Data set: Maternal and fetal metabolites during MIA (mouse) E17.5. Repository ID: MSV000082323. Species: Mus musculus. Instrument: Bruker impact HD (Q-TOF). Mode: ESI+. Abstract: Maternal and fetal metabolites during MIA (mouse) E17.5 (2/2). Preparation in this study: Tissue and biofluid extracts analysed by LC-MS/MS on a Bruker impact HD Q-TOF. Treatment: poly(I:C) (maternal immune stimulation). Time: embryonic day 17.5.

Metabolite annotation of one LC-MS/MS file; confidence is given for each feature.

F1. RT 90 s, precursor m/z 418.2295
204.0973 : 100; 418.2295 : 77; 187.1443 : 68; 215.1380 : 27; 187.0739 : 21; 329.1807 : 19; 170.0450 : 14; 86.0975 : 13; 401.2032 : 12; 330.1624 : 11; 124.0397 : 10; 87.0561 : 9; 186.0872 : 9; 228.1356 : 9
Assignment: Ion C17H32N5O7+, likely [M+H]+ of C17H31N5O7; structure open.
Ranked candidates for C17H31N5O7 [M+H]+: CC(C)CC(NC(=O)C(N)C(C)O)C(=O)NC(CC(N)=O)C(=O)NC(C)C(=O)O (in silico) (0.10); CCC(C)C(NC(=O)C(N)C(C)O)C(=O)NC(CC(N)=O)C(=O)NC(C)C(=O)O (in silico) (0.04); other (0.86)
Peak assignments: 86.0975: C5H12N+; 87.0561: C3H7N2O+; 124.0397: C6H6NO2+; 186.0872: C7H12N3O3+; 187.1443: C9H19N2O2+; 204.0973: C7H14N3O4+; 228.1356: C10H18N3O3+; 329.1807: C14H25N4O5+ loss of C3H7NO2; 401.2032: C17H29N4O7+ loss of NH3; 418.2295: C17H32N5O7+ (precursor)

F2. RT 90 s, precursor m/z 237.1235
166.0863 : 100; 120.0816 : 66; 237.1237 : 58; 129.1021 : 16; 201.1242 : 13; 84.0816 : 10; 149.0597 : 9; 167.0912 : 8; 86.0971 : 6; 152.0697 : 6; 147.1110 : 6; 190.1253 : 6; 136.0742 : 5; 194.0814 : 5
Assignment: Ion C12H17N2O3+, likely [M+H]+ of C12H16N2O3; structure open.
Ranked candidates for C12H16N2O3 [M+H]+: Ala-phe, CC(N)C(=O)NC(Cc1ccccc1)C(=O)O (0.26); beta-Ala-Phe, NCCC(=O)NC(Cc1ccccc1)C(=O)O (0.05); 2-[[2-(methylamino)acetyl]amino]-3-phenylpropanoic acid, CNCC(=O)NC(Cc1ccccc1)C(=O)O (in silico) (0.03); other (0.66)
Peak assignments: 84.0816: C5H10N+; 86.0971: C5H12N+; 120.0816: C8H10N+; 129.1021: C6H13N2O+; 149.0597: C9H9O2+ loss of C3H8N2O; 152.0697: C8H10NO2+ loss of C4H7NO; 166.0863: C9H12NO2+ loss of C3H5NO; 194.0814: C10H12NO3+ loss of C2H5N; 237.1237: C12H17N2O3+ (precursor)

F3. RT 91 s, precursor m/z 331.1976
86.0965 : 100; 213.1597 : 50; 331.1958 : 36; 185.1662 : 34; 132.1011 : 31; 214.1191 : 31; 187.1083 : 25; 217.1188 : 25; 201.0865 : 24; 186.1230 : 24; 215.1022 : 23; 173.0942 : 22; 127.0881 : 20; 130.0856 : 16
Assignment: Ion C14H27N4O5+, likely [M+H]+ of C14H26N4O5; structure open.
Peak assignments: 86.0965: C5H12N+; 127.0881: C6H11N2O+; 130.0856: C6H12NO2+; 132.1011: C6H14NO2+; 185.1662: C10H21N2O+; 186.1230: C8H16N3O2+; 187.1083: C8H15N2O3+; 201.0865: C8H13N2O4+; 213.1597: C11H21N2O2+; 214.1191: C9H16N3O3+; 215.1022: C9H15N2O4+; 217.1188: C9H17N2O4+; 331.1958: C14H27N4O5+ (precursor)

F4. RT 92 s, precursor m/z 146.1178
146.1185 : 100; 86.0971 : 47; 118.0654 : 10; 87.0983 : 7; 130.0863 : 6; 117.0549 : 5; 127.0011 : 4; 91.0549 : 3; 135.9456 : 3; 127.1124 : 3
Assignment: Composition C7H16NO2+; not identified further.
Peak assignments: 86.0971: C5H12N+ loss of C2H4O2; 130.0863: C6H12NO2+ loss of CH4; 146.1185: C7H16NO2+ (precursor)

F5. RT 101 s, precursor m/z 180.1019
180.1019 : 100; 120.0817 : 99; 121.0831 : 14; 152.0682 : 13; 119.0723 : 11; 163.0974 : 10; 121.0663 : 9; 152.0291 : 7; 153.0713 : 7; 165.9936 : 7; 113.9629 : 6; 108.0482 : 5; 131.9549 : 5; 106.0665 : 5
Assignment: Ion C10H14NO2+, likely [M+H]+ of C10H13NO2; structure open.
Ranked candidates for C10H13NO2 [M+H]+: Methyl l-phenylalaninate, COC(=O)C(N)Cc1ccccc1 (0.34); other (0.66)
Peak assignments: 106.0665: C7H8N+ loss of C3H6O2; 120.0817: C8H10N+ loss of C2H4O2; 180.1019: C10H14NO2+ (precursor)

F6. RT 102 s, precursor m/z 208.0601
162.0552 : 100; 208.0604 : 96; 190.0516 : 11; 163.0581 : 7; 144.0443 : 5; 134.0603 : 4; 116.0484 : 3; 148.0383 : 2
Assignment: Ion C10H10NO4+, likely [M+H]+ of C10H9NO4; structure open.
Ranked candidates for C10H9NO4 [M+H]+: 2-(6-hydroxy-2-oxo-1,3-dihydroindol-3-yl)acetic acid, O=C(O)CC1C(=O)Nc2cc(O)ccc21 (0.08); 2-(7-hydroxy-2-oxo-1,3-dihydroindol-3-yl)acetic acid, O=C(O)CC1C(=O)Nc2c(O)cccc21 (0.07); 2-(5-hydroxy-2-oxo-1,3-dihydroindol-3-yl)acetic acid, O=C(O)CC1C(=O)Nc2ccc(O)cc21 (in silico) (0.05); other (0.80)
Peak assignments: 144.0443: C9H6NO+ loss of CH2O2 + H2O; 162.0552: C9H8NO2+ loss of CH2O2; 190.0516: C10H8NO3+ loss of H2O; 208.0604: C10H10NO4+ (precursor)

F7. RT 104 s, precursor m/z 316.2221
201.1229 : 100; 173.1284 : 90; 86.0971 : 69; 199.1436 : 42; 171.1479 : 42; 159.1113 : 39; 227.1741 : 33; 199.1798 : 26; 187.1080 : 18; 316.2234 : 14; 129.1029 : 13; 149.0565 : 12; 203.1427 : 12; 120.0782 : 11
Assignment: Ion C15H30N3O4+, likely [M+H]+ of C15H29N3O4; structure open.
Peak assignments: 86.0971: C5H12N+; 129.1029: C6H13N2O+; 149.0565: C4H9N2O4+; 171.1479: C9H19N2O+; 173.1284: C8H17N2O2+; 187.1080: C8H15N2O3+; 199.1436: C10H19N2O2+; 199.1798: C11H23N2O+; 201.1229: C9H17N2O3+; 203.1427: C14H19O+; 227.1741: C12H23N2O2+ loss of C3H7NO2; 316.2234: C15H30N3O4+ (precursor)

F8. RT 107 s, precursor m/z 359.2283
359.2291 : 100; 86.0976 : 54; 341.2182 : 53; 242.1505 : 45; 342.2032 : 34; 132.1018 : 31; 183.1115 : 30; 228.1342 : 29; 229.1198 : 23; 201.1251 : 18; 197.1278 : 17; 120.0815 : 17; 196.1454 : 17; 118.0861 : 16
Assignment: Ion C16H31N4O5+, likely [M+H]+ of C16H30N4O5; structure open.
Peak assignments: 86.0976: C5H12N+; 118.0861: C5H12NO2+; 120.0815: C8H10N+; 132.1018: C6H14NO2+; 183.1115: C9H15N2O2+; 196.1454: C10H18N3O+; 197.1278: C10H17N2O2+; 201.1251: C9H17N2O3+; 228.1342: C10H18N3O3+; 229.1198: C10H17N2O4+; 242.1505: C11H20N3O3+; 341.2182: C16H29N4O4+ loss of H2O; 342.2032: C16H28N3O5+ loss of NH3; 359.2291: C16H31N4O5+ (precursor)

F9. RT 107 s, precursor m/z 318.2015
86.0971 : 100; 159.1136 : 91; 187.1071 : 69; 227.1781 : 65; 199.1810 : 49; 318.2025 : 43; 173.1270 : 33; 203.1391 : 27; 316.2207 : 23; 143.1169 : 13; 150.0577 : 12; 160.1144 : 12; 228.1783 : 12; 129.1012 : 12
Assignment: Ion C14H28N3O5+, likely [M+H]+ of C14H27N3O5; structure open.
Peak assignments: 86.0971: C5H12N+; 129.1012: C6H13N2O+; 143.1169: C7H15N2O+; 159.1136: C7H15N2O2+; 187.1071: C8H15N2O3+; 199.1810: C11H23N2O+; 203.1391: C9H19N2O3+; 318.2025: C14H28N3O5+ (precursor)

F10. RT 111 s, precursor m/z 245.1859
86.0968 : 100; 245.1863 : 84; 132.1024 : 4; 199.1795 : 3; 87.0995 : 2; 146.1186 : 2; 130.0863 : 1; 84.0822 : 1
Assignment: Composition C12H25N2O3+; not identified further.
Peak assignments: 86.0968: C5H12N+; 132.1024: C6H14NO2+; 245.1863: C12H25N2O3+ (precursor)

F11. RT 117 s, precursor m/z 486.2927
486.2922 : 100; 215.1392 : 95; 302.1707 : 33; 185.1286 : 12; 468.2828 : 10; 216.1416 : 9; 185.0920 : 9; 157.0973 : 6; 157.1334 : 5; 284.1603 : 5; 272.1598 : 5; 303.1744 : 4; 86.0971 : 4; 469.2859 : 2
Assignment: Ion C22H40N5O7+, likely [M+H]+ of C22H39N5O7; structure open.
Ranked candidates for C22H39N5O7 [M+H]+: CC(C)CC(N)C(=O)NC(C)C(=O)NC(CO)C(=O)N1CCCC1C(=O)NC(C(=O)O)C(C)C (in silico) (0.09); CC(C)CC(NC(=O)C(C)N)C(=O)NC(CO)C(=O)N1CCCC1C(=O)NC(C(=O)O)C(C)C (in silico) (0.03); other (0.88)
Peak assignments: 86.0971: C5H12N+; 157.0973: C7H13N2O2+; 157.1334: C8H17N2O+; 185.0920: C8H13N2O3+; 185.1286: C9H17N2O2+; 215.1392: C10H19N2O3+; 272.1598: C12H22N3O4+; 284.1603: C13H22N3O4+; 302.1707: C13H24N3O5+; 468.2828: C22H38N5O6+ loss of H2O; 486.2922: C22H40N5O7+ (precursor)

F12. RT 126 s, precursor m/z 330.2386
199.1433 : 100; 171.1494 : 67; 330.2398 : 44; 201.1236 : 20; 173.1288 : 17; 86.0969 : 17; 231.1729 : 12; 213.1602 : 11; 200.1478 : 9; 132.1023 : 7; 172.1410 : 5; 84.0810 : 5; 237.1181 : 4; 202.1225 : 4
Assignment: Ion C16H32N3O4+, likely [M+H]+ of C16H31N3O4; structure open.
Ranked candidates for C16H31N3O4 [M+H]+: Val-Val-Ile, CCC(C)C(NC(=O)C(NC(=O)C(N)C(C)C)C(C)C)C(=O)O (0.16); Val-Val-Leu, CC(C)CC(NC(=O)C(NC(=O)C(N)C(C)C)C(C)C)C(=O)O (0.12); other (0.72)
Peak assignments: 84.0810: C5H10N+; 86.0969: C5H12N+; 132.1023: C6H14NO2+; 171.1494: C9H19N2O+; 173.1288: C8H17N2O2+; 199.1433: C10H19N2O2+; 201.1236: C9H17N2O3+; 202.1225: C13H16NO+; 213.1602: C11H21N2O2+; 330.2398: C16H32N3O4+ (precursor)

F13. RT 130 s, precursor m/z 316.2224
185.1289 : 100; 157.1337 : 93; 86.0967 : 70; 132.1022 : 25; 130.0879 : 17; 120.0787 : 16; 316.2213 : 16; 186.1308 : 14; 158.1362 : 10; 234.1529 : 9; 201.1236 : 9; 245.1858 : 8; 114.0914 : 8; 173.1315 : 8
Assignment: Ion C15H30N3O4+, likely [M+H]+ of C15H29N3O4; structure open.
Peak assignments: 86.0967: C5H12N+; 114.0914: C6H12NO+; 132.1022: C6H14NO2+; 157.1337: C8H17N2O+; 173.1315: C13H17+; 185.1289: C9H17N2O2+; 201.1236: C9H17N2O3+; 245.1858: C12H25N2O3+ loss of C3H5NO; 316.2213: C15H30N3O4+ (precursor)

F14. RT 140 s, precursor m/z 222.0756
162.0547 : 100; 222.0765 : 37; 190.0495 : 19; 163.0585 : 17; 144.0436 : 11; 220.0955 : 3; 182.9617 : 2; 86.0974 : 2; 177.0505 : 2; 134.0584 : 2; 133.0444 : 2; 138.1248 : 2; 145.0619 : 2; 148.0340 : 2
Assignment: Ion C11H12NO4+, likely [M+H]+ of C11H11NO4; structure open.
Ranked candidates for C11H11NO4 [M+H]+: Methyl 5-hydroxyoxindole-3-acetate, COC(=O)CC1C(=O)Nc2ccc(O)cc21 (0.12); other (0.88)
Peak assignments: 144.0436: C9H6NO+ loss of C2H6O3; 162.0547: C9H8NO2+ loss of C2H4O2; 190.0495: C10H8NO3+ loss of CH4O; 222.0765: C11H12NO4+ (precursor)

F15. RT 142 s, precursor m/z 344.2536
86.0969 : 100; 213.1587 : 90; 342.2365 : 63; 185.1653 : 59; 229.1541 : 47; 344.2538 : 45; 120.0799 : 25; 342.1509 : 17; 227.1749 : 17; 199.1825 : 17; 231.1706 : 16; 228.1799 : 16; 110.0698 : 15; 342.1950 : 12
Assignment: Ion C17H34N3O4+, likely [M+H]+ of C17H33N3O4; structure open.
Peak assignments: 86.0969: C5H12N+; 120.0799: C8H10N+; 185.1653: C10H21N2O+; 213.1587: C11H21N2O2+; 227.1749: C12H23N2O2+; 229.1541: C11H21N2O3+; 231.1706: C11H23N2O3+; 344.2538: C17H34N3O4+ (precursor)

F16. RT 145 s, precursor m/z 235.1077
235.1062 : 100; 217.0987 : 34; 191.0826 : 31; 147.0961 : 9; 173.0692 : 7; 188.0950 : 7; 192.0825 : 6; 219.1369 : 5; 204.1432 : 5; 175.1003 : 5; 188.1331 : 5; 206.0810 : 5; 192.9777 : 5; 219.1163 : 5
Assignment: Ion C12H15N2O3+, likely [M+H]+ of C12H14N2O3; structure open.
Peak assignments: 191.0826: C10H11N2O2+ loss of C2H4O; 206.0810: C11H12NO3+ loss of CH3N; 217.0987: C12H13N2O2+ loss of H2O; 235.1062: C12H15N2O3+ (precursor)

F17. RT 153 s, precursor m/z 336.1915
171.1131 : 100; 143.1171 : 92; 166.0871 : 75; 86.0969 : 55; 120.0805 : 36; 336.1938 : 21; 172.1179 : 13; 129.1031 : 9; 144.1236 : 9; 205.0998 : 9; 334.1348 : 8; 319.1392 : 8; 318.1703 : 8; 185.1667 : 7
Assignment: Ion C17H26N3O4+, likely [M+H]+ of C17H25N3O4; structure open.
Ranked candidates for C17H25N3O4 [M+H]+: Gly-Leu-Phe, CC(C)CC(NC(=O)CN)C(=O)NC(Cc1ccccc1)C(=O)O (0.30); Gly-Ile-Phe, CCC(C)C(NC(=O)CN)C(=O)NC(Cc1ccccc1)C(=O)O (0.07); other (0.63)
Peak assignments: 86.0969: C5H12N+; 120.0805: C8H10N+; 129.1031: C6H13N2O+; 143.1171: C7H15N2O+; 166.0871: C9H12NO2+; 171.1131: C8H15N2O2+; 205.0998: C16H13+; 336.1938: C17H26N3O4+ (precursor)

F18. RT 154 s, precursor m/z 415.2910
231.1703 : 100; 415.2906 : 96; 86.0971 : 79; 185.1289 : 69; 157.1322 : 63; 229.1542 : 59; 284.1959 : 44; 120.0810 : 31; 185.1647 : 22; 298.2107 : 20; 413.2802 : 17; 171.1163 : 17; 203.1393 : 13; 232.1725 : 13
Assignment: Ion C20H39N4O5+, likely [M+H]+ of C20H38N4O5; structure open.
Peak assignments: 86.0971: C5H12N+; 120.0810: C8H10N+; 171.1163: C13H15+; 185.1289: C9H17N2O2+; 185.1647: C10H21N2O+; 203.1393: C9H19N2O3+; 229.1542: C11H21N2O3+; 231.1703: C11H23N2O3+; 284.1959: C14H26N3O3+; 298.2107: C15H28N3O3+; 415.2906: C20H39N4O5+ (precursor)

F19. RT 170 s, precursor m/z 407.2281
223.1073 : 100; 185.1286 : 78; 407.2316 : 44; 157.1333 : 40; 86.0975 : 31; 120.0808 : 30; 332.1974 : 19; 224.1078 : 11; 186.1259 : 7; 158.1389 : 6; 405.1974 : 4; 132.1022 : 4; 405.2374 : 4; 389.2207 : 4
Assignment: Ion C20H31N4O5+, likely [M+H]+ of C20H30N4O5; structure open. Class: Polypeptides.
Ranked candidates for C20H30N4O5 [M+H]+: CC(C)CC(NC(=O)C(C)N)C(=O)NC(Cc1ccccc1)C(=O)NCC(=O)O (in silico) (0.15); CCC(C)C(NC(=O)C(C)N)C(=O)NC(Cc1ccccc1)C(=O)NCC(=O)O (in silico) (0.05); other (0.80)
Peak assignments: 86.0975: C5H12N+; 120.0808: C8H10N+; 132.1022: C6H14NO2+; 157.1333: C8H17N2O+; 185.1286: C9H17N2O2+; 223.1073: C11H15N2O3+; 332.1974: C18H26N3O3+ loss of C2H5NO2; 407.2316: C20H31N4O5+ (precursor)

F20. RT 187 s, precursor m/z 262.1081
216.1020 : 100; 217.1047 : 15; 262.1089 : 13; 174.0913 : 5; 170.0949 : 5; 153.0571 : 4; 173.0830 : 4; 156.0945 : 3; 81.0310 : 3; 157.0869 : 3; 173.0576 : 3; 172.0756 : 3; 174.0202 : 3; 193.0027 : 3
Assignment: Ion C14H16NO4+, likely [M+H]+ of C14H15NO4; structure open.
Peak assignments: 174.0913: C11H12NO+ loss of C3H4O3; 216.1020: C13H14NO2+ loss of CH2O2; 262.1089: C14H16NO4+ (precursor)
